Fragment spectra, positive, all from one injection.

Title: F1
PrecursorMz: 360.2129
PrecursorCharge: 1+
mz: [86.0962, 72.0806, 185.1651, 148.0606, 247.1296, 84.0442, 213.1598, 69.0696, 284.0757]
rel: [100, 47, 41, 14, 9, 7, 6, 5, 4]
label: ["C5H12N+", "C4H10N+", "C10H21N2O+", "C5H10NO4+", "C10H19N2O5+", "C4H6NO+", "C11H21N2O2+", "C5H9+", null]
ID: C16H30N3O6+; most likely C16H29N3O6 as [M+H]+. No structure assigned. Likely class: Polypeptides. (p = 1.00). RT 2.0 min.
Possible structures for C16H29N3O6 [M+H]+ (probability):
Ile-Val-Glu, CCC(C)C(N)C(=O)NC(C(=O)NC(CCC(=O)O)C(=O)O)C(C)C 0.48
Leu-Val-Glu, CC(C)CC(N)C(=O)NC(C(=O)NC(CCC(=O)O)C(=O)O)C(C)C 0.06
Val-Ile-Glu, CCC(C)C(NC(=O)C(N)C(C)C)C(=O)NC(CCC(=O)O)C(=O)O 0.04
something else 0.42

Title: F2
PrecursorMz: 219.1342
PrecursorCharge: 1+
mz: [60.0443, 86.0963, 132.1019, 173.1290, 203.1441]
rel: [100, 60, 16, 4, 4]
label: ["C2H6NO+", "C5H12N+", "C6H14NO2+", "C8H17N2O2+", null]
ID: [M+H]+, C9H18N2O4, CC(C)CC(NC(=O)C(N)CO)C(=O)O, Serylleucine [level 2] A positional isomer or stereoisomer could give the same spectrum. Belongs to Carboxylic acids and derivatives. RT 2.0 min.

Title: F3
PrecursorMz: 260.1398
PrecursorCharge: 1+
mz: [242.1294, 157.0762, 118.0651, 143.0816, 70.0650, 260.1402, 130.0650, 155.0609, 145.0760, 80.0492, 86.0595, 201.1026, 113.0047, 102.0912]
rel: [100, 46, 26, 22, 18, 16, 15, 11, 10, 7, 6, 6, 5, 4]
label: ["C14H16N3O+", "C10H9N2+", "C8H8N+", "C6H11N2O2+", "C4H8N+", "C14H18N3O2+ precursor", "C9H8N+", "C10H7N2+", "C9H9N2+", "C5H6N+", "C4H8NO+", "C12H13N2O+", null, "C5H12NO+"]
ID: C14H18N3O2+; most likely C14H17N3O2 as [M+H]+. No structure assigned. Likely class: Indoles and derivatives. (p = 0.89). RT 2.2 min.

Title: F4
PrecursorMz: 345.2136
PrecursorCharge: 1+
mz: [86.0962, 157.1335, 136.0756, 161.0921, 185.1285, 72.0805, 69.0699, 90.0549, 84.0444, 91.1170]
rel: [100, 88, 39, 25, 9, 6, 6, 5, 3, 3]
label: ["C5H12N+", "C8H17N2O+", "C8H10NO+", "C6H13N2O3+", "C9H17N2O2+", "C4H10N+", "C5H9+", "C3H8NO2+", null, null]
ID: C15H29N4O5+; most likely C15H28N4O5 as [M+H]+. No structure assigned. Likely class: Polypeptides. (p = 0.96). RT 2.2 min.
Possible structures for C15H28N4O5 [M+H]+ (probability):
CC(C)CC(N)C(=O)NC(C)C(=O)NC(C)C(=O)NC(C)C(=O)O 0.09
CCC(C)C(NC(=O)C(C)N)C(=O)NC(C)C(=O)NC(C)C(=O)O (in silico) 0.06
CC(C)CC(NC(=O)C(C)N)C(=O)NC(C)C(=O)NC(C)C(=O)O (in silico) 0.06
something else 0.79

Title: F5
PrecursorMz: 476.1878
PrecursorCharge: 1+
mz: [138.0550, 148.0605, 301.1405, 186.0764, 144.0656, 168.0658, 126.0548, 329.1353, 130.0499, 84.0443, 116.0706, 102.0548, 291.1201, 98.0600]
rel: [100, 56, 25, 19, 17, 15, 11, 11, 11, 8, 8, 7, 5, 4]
label: ["C7H8NO2+", "C5H10NO4+ (piece *NC(CCC(=O)O)C(=O)O)", null, "C8H12NO4+ (piece *C1C(O)C2COC(O2)C1NC(C)=O)", "C6H10NO3+", "C8H10NO3+", "C6H8NO2+", "C14H21N2O7+ (piece *C(=O)C(C)NC(=O)C(C)OC1C(O)C2COC(O2)C1NC(C)=O)", "C5H8NO3+", null, "C5H10NO2+", "C4H8NO2+", null, "C5H8NO+"]
ID: C19H29N3O11, seen as [M+H]+. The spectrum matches (anNAM)-Ae, CC(=O)NC1C2OCC(O2)C(O)C1OC(C)C(=O)NC(C)C(=O)NC(CCC(=O)O)C(=O)O (MSI level 2). (Organic acids and derivatives > Carboxylic acids and derivatives). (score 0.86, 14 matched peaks). RT 2.3 min.

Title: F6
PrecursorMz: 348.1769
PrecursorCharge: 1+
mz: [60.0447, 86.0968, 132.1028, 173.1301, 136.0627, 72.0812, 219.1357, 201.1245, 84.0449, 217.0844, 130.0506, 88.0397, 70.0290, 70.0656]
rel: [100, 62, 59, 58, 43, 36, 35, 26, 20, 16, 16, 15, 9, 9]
label: ["C2H6NO+", "C5H12N+", "C6H14NO2+", null, "C7H8N2O+•", "C4H10N+", "C12H17N3O+•", null, "C4H6NO+", "C11H11N3O2+•", "C5H8NO3+", "C3H6NO2+", "C3H4NO+", "C4H8N+"]
ID: C14H26N3O7+; most likely C14H25N3O7 as [M+H]+. No structure assigned. (p = 0.92). RT 2.3 min.

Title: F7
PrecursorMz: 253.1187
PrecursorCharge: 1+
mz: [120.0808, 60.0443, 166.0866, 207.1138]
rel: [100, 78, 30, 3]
label: ["C8H10N+", "C2H6NO+", "C9H12NO2+", null]
ID: C12H16N2O4, [M+H]+: Ser-phe or an isomer (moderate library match). NC(CO)C(=O)NC(Cc1ccccc1)C(=O)O. Compound class: Carboxylic acids and derivatives. RT 2.4 min.

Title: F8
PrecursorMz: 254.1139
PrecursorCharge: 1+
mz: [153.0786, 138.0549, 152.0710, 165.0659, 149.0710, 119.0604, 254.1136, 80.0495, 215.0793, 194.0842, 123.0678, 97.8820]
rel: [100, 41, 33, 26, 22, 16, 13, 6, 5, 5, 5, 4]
label: ["C8H11NO2+•", "C7H8NO2+", "C8H10NO2+", "C8H9N2O2+", "C8H9N2O+", "C7H7N2+", "C11H16N3O4+ precursor", "C5H6N+", null, null, null, null]
ID: Composition C11H16N3O4+; not identified further. Likely class: Pyridines and derivatives. (p = 0.96). RT 2.5 min.

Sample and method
Sample origin: Burkholderia
Acquired on: Orbitrap ID-X
Study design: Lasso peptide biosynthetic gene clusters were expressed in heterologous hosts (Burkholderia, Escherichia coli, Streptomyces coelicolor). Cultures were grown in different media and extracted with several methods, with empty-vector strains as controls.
Sample: extract: methanol pellet extraction; method: Orbitrap ID-X LC-MS/MS
Title: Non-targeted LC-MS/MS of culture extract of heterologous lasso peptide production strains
